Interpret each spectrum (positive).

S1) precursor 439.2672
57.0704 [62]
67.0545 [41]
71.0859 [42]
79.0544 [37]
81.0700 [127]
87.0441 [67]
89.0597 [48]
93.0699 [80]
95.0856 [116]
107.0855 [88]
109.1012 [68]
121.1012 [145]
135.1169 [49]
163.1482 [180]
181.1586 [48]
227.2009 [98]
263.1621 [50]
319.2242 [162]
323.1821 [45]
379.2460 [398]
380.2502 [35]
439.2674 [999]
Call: Likely formula C22H40O7 ([M+Na]+, ion C22H40NaO7+). It comes off at 6.9 min.
Annotated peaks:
- 439.2674 C22H40NaO7+ (precursor)
- 379.2460 C20H36NaO5+ (loss of C2H4O2)
- 323.1821 C16H28NaO5+
- 319.2242 C18H32NaO3+
- 263.1621 C14H24NaO3+
- 227.2009 C14H27O2+
- 181.1586 C12H21O+
- 163.1482 C12H19+
- 135.1169 C10H15+
- 121.1012 C9H13+
- 109.1012 C8H13+
- 107.0855 C8H11+
- 95.0856 C7H11+
- 93.0699 C7H9+
- 89.0597 C4H9O2+
- 87.0441 C4H7O2+
- 81.0700 C6H9+
- 79.0544 C6H7+
- 71.0859 C5H11+
- 67.0545 C5H7+
- 57.0704 C4H9+

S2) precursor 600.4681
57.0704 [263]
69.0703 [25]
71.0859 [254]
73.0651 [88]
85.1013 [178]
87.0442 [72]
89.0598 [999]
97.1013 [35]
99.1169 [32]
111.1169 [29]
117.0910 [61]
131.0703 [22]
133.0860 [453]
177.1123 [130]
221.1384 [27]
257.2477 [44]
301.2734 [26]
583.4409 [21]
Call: Putatively Polidocanol (C30H62O10, [M+NH4]+): O(CCOCCOCCO)CCOCCOCCOCCOCCOCCOCCCCCCCCCCCC Branching and double-bond position are not determined by this spectrum. Class: Organic oxygen compounds / Organooxygen compounds. It comes off at 6.9 min.
Annotated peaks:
- 301.2734 C18H37O3+
- 257.2477 C16H33O2+
- 221.1384 C10H21O5+
- 177.1123 C8H17O4+
- 131.0703 C6H11O3+
- 117.0910 C6H13O2+
- 111.1169 C8H15+
- 99.1169 C7H15+
- 97.1013 C7H13+
- 89.0598 C4H9O2+
- 87.0442 C4H7O2+
- 85.1013 C6H13+
- 73.0651 C4H9O+
- 71.0859 C5H11+
- 69.0703 C5H9+
- 57.0704 C4H9+

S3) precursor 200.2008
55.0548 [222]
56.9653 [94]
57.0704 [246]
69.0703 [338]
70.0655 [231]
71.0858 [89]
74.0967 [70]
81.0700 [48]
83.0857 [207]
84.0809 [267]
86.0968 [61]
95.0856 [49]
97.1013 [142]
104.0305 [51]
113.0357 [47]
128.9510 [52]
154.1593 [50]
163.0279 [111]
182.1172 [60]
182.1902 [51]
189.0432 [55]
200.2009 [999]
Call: Likely formula C12H25NO ([M+H]+, ion C12H26NO+). It comes off at 7.0 min.
Structure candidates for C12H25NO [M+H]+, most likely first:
- 0.10 1-nitrosododecane, CCCCCCCCCCCCN=O
- 0.90 not listed
Annotated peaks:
- 200.2009 C12H26NO+ (precursor)
- 182.1902 C12H24N+ (loss of H2O)
- 154.1593 C10H20N+ (loss of C2H6O)
- 97.1013 C7H13+
- 95.0856 C7H11+
- 86.0968 C5H12N+
- 84.0809 C5H10N+
- 83.0857 C6H11+
- 81.0700 C6H9+
- 74.0967 C4H12N+
- 71.0858 C5H11+
- 70.0655 C4H8N+
- 69.0703 C5H9+
- 57.0704 C4H9+
- 55.0548 C4H7+

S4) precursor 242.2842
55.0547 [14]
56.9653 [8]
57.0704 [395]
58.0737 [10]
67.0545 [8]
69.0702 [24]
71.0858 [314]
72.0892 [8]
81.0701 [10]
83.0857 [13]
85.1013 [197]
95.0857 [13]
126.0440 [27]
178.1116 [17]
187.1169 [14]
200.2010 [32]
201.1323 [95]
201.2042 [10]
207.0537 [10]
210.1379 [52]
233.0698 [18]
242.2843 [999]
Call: Composition C16H36N+; not identified further. Likely class: Organonitrogen compounds. It comes off at 7.0 min.
Annotated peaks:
- 242.2843 C16H36N+ (precursor)
- 85.1013 C6H13+
- 71.0858 C5H11+
- 69.0702 C5H9+
- 57.0704 C4H9+

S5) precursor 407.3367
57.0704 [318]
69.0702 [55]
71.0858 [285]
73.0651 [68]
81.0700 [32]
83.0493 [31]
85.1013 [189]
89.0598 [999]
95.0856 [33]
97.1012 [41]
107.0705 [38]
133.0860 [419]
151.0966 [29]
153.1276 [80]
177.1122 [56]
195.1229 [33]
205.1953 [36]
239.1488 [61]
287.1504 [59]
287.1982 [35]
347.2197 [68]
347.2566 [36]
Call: C22H46O6, [M+H]+: Laureth-5 or an isomer (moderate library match). CCCCCCCCCCCCOCCOCCOCCOCCOCCO Chain isomers are possible. Class: Organic oxygen compounds / Organooxygen compounds. It comes off at 7.0 min.
Annotated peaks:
- 239.1488 C10H23O6+
- 195.1229 C8H19O5+
- 151.0966 C6H15O4+
- 97.1012 C7H13+
- 85.1013 C6H13+
- 73.0651 C4H9O+
- 71.0858 C5H11+
- 69.0702 C5H9+
- 57.0704 C4H9+

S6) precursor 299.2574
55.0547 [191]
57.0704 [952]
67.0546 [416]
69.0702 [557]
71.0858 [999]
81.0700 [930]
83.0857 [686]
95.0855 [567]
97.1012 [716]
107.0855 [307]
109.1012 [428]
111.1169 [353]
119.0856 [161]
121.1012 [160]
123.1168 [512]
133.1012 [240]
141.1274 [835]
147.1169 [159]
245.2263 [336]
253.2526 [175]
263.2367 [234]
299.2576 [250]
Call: Composition C18H35O3+; not identified further. Likely class: Fatty Acyls. It comes off at 7.0 min.
Annotated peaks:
- 299.2576 C18H35O3+ (precursor)
- 263.2367 C18H31O+ (loss of 2 H2O)
- 253.2526 C17H33O+ (loss of CH2O2)
- 245.2263 C18H29+ (loss of 3 H2O)
- 147.1169 C11H15+
- 141.1274 C9H17O+
- 123.1168 C9H15+
- 121.1012 C9H13+
- 119.0856 C9H11+
- 111.1169 C8H15+
- 109.1012 C8H13+
- 107.0855 C8H11+
- 97.1012 C7H13+
- 95.0855 C7H11+
- 83.0857 C6H11+
- 81.0700 C6H9+
- 71.0858 C5H11+
- 69.0702 C5H9+
- 67.0546 C5H7+
- 57.0704 C4H9+
- 55.0547 C4H7+

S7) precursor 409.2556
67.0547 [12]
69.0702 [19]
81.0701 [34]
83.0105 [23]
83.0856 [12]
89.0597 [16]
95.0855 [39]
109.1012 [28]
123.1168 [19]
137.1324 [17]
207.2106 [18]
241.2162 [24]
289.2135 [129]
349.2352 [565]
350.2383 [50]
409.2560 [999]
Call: Likely formula C21H38O6 ([M+Na]+, ion C21H38NaO6+). It comes off at 7.0 min.
Annotated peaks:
- 409.2560 C21H38NaO6+ (precursor)
- 349.2352 C19H34NaO4+ (loss of C2H4O2)
- 289.2135 C17H30NaO2+
- 241.2162 C15H29O2+
- 109.1012 C8H13+
- 95.0855 C7H11+
- 83.0105 C2H4NaO2+
- 81.0701 C6H9+

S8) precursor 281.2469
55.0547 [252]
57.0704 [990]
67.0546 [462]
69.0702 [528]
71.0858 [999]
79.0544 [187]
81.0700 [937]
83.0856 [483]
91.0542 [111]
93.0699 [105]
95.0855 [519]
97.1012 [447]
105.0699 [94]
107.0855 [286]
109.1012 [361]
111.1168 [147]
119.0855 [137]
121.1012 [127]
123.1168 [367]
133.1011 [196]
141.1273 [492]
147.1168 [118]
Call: Composition C18H33O2+; not identified further. Likely class: Fatty Acyls. It comes off at 7.0 min.
Annotated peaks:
- 147.1168 C11H15+
- 141.1273 C9H17O+
- 123.1168 C9H15+
- 121.1012 C9H13+
- 119.0855 C9H11+
- 111.1168 C8H15+
- 109.1012 C8H13+
- 107.0855 C8H11+
- 105.0699 C8H9+
- 97.1012 C7H13+
- 95.0855 C7H11+
- 93.0699 C7H9+
- 91.0542 C7H7+
- 83.0856 C6H11+
- 81.0700 C6H9+
- 79.0544 C6H7+
- 71.0858 C5H11+
- 69.0702 C5H9+
- 67.0546 C5H7+
- 57.0704 C4H9+
- 55.0547 C4H7+

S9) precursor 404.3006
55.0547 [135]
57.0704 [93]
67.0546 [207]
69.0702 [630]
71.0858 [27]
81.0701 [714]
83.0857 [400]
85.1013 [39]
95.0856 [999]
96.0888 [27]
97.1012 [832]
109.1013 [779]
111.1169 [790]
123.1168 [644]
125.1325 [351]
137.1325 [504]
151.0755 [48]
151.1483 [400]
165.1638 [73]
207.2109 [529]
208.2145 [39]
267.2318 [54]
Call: Likely formula C21H38O6 ([M+NH4]+, ion C21H42NO6+). It comes off at 7.0 min.
Annotated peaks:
- 267.2318 C17H31O2+
- 207.2109 C15H27+
- 165.1638 C12H21+
- 151.1483 C11H19+
- 151.0755 C9H11O2+
- 137.1325 C10H17+
- 125.1325 C9H17+
- 123.1168 C9H15+
- 111.1169 C8H15+
- 109.1013 C8H13+
- 97.1012 C7H13+
- 95.0856 C7H11+
- 83.0857 C6H11+
- 81.0701 C6H9+
- 69.0702 C5H9+
- 67.0546 C5H7+
- 57.0704 C4H9+
- 55.0547 C4H7+

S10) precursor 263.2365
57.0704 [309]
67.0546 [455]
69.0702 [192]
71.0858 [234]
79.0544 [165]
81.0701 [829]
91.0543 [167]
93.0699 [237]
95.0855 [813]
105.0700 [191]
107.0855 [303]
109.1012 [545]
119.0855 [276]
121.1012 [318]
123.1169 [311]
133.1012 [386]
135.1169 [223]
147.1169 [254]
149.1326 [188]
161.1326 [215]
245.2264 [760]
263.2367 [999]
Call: Composition C18H31O+; not identified further. Likely class: Fatty Acyls. It comes off at 7.0 min.
Annotated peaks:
- 263.2367 C18H31O+ (precursor)
- 245.2264 C18H29+ (loss of H2O)
- 161.1326 C12H17+
- 149.1326 C11H17+
- 147.1169 C11H15+
- 135.1169 C10H15+
- 123.1169 C9H15+
- 121.1012 C9H13+
- 119.0855 C9H11+
- 109.1012 C8H13+
- 107.0855 C8H11+
- 105.0700 C8H9+
- 95.0855 C7H11+
- 93.0699 C7H9+
- 91.0543 C7H7+
- 81.0701 C6H9+
- 79.0544 C6H7+
- 71.0858 C5H11+
- 69.0702 C5H9+
- 67.0546 C5H7+
- 57.0704 C4H9+

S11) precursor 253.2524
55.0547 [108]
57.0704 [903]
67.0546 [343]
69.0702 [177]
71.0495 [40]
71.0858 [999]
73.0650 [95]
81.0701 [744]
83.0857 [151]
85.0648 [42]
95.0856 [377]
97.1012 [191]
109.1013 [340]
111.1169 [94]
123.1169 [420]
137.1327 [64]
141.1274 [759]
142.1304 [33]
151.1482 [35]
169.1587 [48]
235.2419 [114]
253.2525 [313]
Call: Composition C17H33O+; not identified further. Likely class: Fatty Acyls. It comes off at 7.0 min.
Annotated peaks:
- 253.2525 C17H33O+ (precursor)
- 235.2419 C17H31+ (loss of H2O)
- 169.1587 C11H21O+ (loss of C6H12)
- 141.1274 C9H17O+
- 137.1327 C10H17+
- 123.1169 C9H15+
- 111.1169 C8H15+
- 109.1013 C8H13+
- 97.1012 C7H13+
- 95.0856 C7H11+
- 85.0648 C5H9O+
- 83.0857 C6H11+
- 81.0701 C6H9+
- 73.0650 C4H9O+
- 71.0858 C5H11+
- 71.0495 C4H7O+
- 69.0702 C5H9+
- 67.0546 C5H7+
- 57.0704 C4H9+
- 55.0547 C4H7+

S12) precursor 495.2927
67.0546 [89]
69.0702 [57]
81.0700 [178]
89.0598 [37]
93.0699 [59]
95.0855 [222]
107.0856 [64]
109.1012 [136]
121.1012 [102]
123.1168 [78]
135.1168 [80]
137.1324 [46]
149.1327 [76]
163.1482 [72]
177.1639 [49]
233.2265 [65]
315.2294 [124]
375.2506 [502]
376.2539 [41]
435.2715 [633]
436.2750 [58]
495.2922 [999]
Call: Likely formula C25H44O8 ([M+Na]+, ion C25H44NaO8+). Likely class: Carboxylic acids and derivatives. It comes off at 7.0 min.
Annotated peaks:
- 495.2922 C25H44NaO8+ (precursor)
- 435.2715 C23H40NaO6+ (loss of C2H4O2)
- 375.2506 C21H36NaO4+
- 315.2294 C19H32NaO2+
- 233.2265 C17H29+
- 177.1639 C13H21+
- 163.1482 C12H19+
- 149.1327 C11H17+
- 137.1324 C10H17+
- 135.1168 C10H15+
- 123.1168 C9H15+
- 121.1012 C9H13+
- 109.1012 C8H13+
- 107.0856 C8H11+
- 95.0855 C7H11+
- 93.0699 C7H9+
- 89.0598 C4H9O2+
- 81.0700 C6H9+
- 69.0702 C5H9+
- 67.0546 C5H7+

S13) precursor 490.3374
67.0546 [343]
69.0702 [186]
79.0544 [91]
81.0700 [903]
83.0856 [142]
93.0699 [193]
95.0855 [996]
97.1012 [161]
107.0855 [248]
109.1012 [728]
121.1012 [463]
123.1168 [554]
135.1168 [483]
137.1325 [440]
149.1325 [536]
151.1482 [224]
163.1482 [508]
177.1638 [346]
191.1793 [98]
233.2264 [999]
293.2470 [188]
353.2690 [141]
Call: Likely formula C25H44O8 ([M+NH4]+, ion C25H48NO8+). Likely class: Carboxylic acids and derivatives. It comes off at 7.1 min.
Annotated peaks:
- 353.2690 C21H37O4+
- 293.2470 C19H33O2+
- 233.2264 C17H29+
- 191.1793 C14H23+
- 177.1638 C13H21+
- 163.1482 C12H19+
- 151.1482 C11H19+
- 149.1325 C11H17+
- 137.1325 C10H17+
- 135.1168 C10H15+
- 123.1168 C9H15+
- 121.1012 C9H13+
- 109.1012 C8H13+
- 107.0855 C8H11+
- 97.1012 C7H13+
- 95.0855 C7H11+
- 93.0699 C7H9+
- 83.0856 C6H11+
- 81.0700 C6H9+
- 79.0544 C6H7+
- 69.0702 C5H9+
- 67.0546 C5H7+

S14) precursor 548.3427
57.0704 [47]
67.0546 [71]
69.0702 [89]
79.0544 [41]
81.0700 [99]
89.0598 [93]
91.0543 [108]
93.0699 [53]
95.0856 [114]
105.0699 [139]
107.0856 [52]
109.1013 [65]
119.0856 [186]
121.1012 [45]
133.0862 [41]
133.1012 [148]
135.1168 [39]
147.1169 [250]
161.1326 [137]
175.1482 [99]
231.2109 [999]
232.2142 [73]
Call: Ion formula probably C27H50NO10+. It comes off at 7.1 min.
Annotated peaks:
- 231.2109 C17H27+
- 175.1482 C13H19+
- 161.1326 C12H17+
- 147.1169 C11H15+
- 121.1012 C9H13+
- 119.0856 C9H11+
- 109.1013 C8H13+
- 107.0856 C8H11+
- 105.0699 C8H9+
- 95.0856 C7H11+
- 93.0699 C7H9+
- 91.0543 C7H7+
- 89.0598 C4H9O2+
- 81.0700 C6H9+
- 79.0544 C6H7+
- 69.0702 C5H9+
- 67.0546 C5H7+
- 57.0704 C4H9+

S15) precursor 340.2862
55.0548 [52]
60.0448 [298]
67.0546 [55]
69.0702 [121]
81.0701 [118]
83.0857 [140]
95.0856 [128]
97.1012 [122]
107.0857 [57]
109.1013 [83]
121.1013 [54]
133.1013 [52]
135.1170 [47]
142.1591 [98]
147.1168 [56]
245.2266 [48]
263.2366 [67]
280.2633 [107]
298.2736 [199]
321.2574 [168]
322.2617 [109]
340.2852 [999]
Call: Composition C20H38NO3+; not identified further. It comes off at 7.1 min.
Annotated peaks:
- 340.2852 C20H38NO3+ (precursor)
- 298.2736 C18H36NO2+ (loss of C2H2O)
- 280.2633 C18H34NO+ (loss of C2H4O2)
- 263.2366 C18H31O+ (loss of C2H7NO2)
- 245.2266 C18H29+ (loss of C2H9NO3)
- 147.1168 C11H15+
- 142.1591 C9H20N+
- 135.1170 C10H15+
- 121.1013 C9H13+
- 109.1013 C8H13+
- 107.0857 C8H11+
- 97.1012 C7H13+
- 95.0856 C7H11+
- 83.0857 C6H11+
- 81.0701 C6H9+
- 69.0702 C5H9+
- 67.0546 C5H7+
- 60.0448 C2H6NO+
- 55.0548 C4H7+

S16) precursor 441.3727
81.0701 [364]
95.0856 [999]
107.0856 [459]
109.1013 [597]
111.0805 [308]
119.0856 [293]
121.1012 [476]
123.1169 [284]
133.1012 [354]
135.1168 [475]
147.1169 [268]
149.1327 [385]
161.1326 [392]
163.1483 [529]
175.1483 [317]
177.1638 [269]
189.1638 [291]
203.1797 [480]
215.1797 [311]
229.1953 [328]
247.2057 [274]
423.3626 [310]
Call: Composition C30H49O2+; not identified further. Likely class: Prenol lipids. It comes off at 7.1 min.
Annotated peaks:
- 423.3626 C30H47O+ (loss of H2O)
- 247.2057 C17H27O+
- 229.1953 C17H25+
- 215.1797 C16H23+
- 203.1797 C15H23+
- 189.1638 C14H21+
- 177.1638 C13H21+
- 175.1483 C13H19+
- 163.1483 C12H19+
- 161.1326 C12H17+
- 149.1327 C11H17+
- 147.1169 C11H15+
- 135.1168 C10H15+
- 123.1169 C9H15+
- 121.1012 C9H13+
- 119.0856 C9H11+
- 111.0805 C7H11O+
- 109.1013 C8H13+
- 107.0856 C8H11+
- 95.0856 C7H11+
- 81.0701 C6H9+

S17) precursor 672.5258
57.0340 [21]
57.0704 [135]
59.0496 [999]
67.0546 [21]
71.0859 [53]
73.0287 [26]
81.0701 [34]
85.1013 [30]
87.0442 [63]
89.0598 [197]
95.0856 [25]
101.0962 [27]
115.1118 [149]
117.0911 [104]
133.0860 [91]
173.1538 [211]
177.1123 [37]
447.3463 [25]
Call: Likely formula C34H70O11 ([M+NH4]+, ion C34H74NO11+). Likely class: Organooxygen compounds. It comes off at 7.1 min.
Structure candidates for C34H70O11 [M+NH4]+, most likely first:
- 0.20 CCCCOC(C)COC(C)COC(C)COC(C)COC(C)COC(C)COC(C)COC(C)COC(C)COC(C)CO
- 0.18 CCCCOCC(C)OCC(C)OCC(C)OCC(C)OCC(C)OCC(C)OCC(C)OCC(C)OCC(C)OCC(C)O (in silico)
- 0.62 not listed
Annotated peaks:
- 173.1538 C10H21O2+
- 117.0911 C6H13O2+
- 115.1118 C7H15O+
- 89.0598 C4H9O2+
- 87.0442 C4H7O2+
- 71.0859 C5H11+
- 59.0496 C3H7O+
- 57.0704 C4H9+

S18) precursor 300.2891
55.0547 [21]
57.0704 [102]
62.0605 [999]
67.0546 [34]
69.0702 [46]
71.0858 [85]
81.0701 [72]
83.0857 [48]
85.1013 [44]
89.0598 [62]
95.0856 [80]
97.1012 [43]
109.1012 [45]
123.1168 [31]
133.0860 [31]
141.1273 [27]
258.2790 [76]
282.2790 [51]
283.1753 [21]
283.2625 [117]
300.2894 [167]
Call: Level 2: Palmitoylethanolamide | C18H37NO2 | [M+H]+ | CCCCCCCCCCCCCCCC(=O)NCCO The spectrum does not place double bonds or branches. (Organic acids and derivatives > Carboximidic acids and derivatives). It comes off at 7.2 min.
Annotated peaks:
- 300.2894 C18H38NO2+ (precursor)
- 283.2625 C18H35O2+ (loss of NH3)
- 282.2790 C18H36NO+ (loss of H2O)
- 123.1168 C9H15+
- 109.1012 C8H13+
- 97.1012 C7H13+
- 95.0856 C7H11+
- 85.1013 C6H13+
- 83.0857 C6H11+
- 81.0701 C6H9+
- 71.0858 C5H11+
- 69.0702 C5H9+
- 62.0605 C2H8NO+
- 57.0704 C4H9+

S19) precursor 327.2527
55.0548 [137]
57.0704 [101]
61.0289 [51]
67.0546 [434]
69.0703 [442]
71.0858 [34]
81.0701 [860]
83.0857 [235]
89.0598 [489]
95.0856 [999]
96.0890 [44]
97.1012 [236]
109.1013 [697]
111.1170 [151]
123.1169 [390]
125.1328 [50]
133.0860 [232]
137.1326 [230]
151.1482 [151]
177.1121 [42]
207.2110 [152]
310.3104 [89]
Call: Likely formula C19H34O4 ([M+H]+, ion C19H35O4+). It comes off at 7.2 min.
Annotated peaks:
- 207.2110 C15H27+
- 151.1482 C11H19+
- 137.1326 C10H17+
- 125.1328 C9H17+
- 123.1169 C9H15+
- 111.1170 C8H15+
- 109.1013 C8H13+
- 97.1012 C7H13+
- 95.0856 C7H11+
- 83.0857 C6H11+
- 81.0701 C6H9+
- 69.0703 C5H9+
- 67.0546 C5H7+
- 61.0289 C2H5O2+
- 57.0704 C4H9+
- 55.0548 C4H7+

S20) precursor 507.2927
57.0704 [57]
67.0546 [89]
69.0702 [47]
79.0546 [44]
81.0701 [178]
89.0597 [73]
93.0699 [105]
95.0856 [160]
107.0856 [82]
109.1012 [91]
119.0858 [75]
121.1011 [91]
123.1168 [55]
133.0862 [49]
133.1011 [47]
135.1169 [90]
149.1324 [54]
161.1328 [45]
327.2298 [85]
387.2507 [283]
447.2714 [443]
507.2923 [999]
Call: Likely formula C26H44O8 ([M+Na]+, ion C26H44NaO8+). It comes off at 7.2 min.
Annotated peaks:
- 507.2923 C26H44NaO8+ (precursor)
- 447.2714 C24H40NaO6+ (loss of C2H4O2)
- 387.2507 C22H36NaO4+
- 327.2298 C20H32NaO2+
- 161.1328 C12H17+
- 149.1324 C11H17+
- 135.1169 C10H15+
- 123.1168 C9H15+
- 121.1011 C9H13+
- 119.0858 C9H11+
- 109.1012 C8H13+
- 107.0856 C8H11+
- 95.0856 C7H11+
- 93.0699 C7H9+
- 89.0597 C4H9O2+
- 81.0701 C6H9+
- 79.0546 C6H7+
- 69.0702 C5H9+
- 67.0546 C5H7+
- 57.0704 C4H9+

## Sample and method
Organism or sample type: Homo sapiens
Instrument: Q Exactive
Study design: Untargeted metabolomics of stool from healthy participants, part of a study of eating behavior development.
Material: stool
Method: C18 RP-UHPLC, Q Exactive, positive mode
Extract: ethanol-water (9:1)
Clinical group: healthy
Data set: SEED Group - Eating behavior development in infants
Keywords: Metabolomics
